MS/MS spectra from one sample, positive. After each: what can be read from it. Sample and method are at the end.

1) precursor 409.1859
peak 188.070 100 "C11H10NO2+"; peak 205.097 30 "C11H13N2O2+"; peak 146.060 18 "C9H8NO+"; peak 189.074 14; peak 216.991 4
peak 144.081 4 "C10H10N+"; peak 206.101 4; peak 188.047 3; peak 147.065 3; peak 405.033 3
Identity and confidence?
The ion is C22H25N4O4+. Class: Indoles and derivatives. tR 68 s.
Chance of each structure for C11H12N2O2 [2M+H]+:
- 0.30 Tryptophan, NC(Cc1c[nH]c2ccccc12)C(=O)O
- 0.70 something else

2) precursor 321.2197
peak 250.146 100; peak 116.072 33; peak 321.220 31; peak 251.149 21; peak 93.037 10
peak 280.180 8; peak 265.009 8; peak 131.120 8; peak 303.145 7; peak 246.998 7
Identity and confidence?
No confident match or formula. tR 65 s.

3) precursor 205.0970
peak 188.070 100 "C11H10NO2+ loss of NH3"; peak 146.060 71 "C9H8NO+ loss of C2H5NO"; peak 189.074 15; peak 144.081 12 "C10H10N+ loss of CH3NO2"; peak 147.063 8
peak 118.065 8 "C8H8N+ loss of C3H5NO2"; peak 159.091 8 "C10H11N2+ loss of CH2O2"; peak 170.060 4 "C11H8NO+ loss of H2O + NH3"; peak 132.081 4 "C9H10N+ loss of C2H3NO2"
Best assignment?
Tryptophan, C11H12N2O2, [M+H]+, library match (level 2). SMILES NC(Cc1c[nH]c2ccccc12)C(=O)O The isomer O=C(O)CNCc1c[nH]c2ccccc12 fits about as well. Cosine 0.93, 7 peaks. tR 64 s.

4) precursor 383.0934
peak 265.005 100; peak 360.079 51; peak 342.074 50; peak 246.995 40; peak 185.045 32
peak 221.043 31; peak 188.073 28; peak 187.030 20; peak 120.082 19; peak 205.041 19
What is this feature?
No annotation. tR 65 s.

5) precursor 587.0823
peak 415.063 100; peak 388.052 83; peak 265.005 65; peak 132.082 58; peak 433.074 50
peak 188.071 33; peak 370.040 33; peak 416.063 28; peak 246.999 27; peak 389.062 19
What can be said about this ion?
Unassigned. tR 67 s.

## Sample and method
Species: Homo sapiens
Instrument: Q Exactive
Preparation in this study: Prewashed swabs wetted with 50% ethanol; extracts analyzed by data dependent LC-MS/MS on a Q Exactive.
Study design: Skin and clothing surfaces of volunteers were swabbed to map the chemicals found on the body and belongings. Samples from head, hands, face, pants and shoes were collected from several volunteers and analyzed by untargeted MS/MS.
Extract: 50% ethanol swab
Material: skin and surface swab
Study: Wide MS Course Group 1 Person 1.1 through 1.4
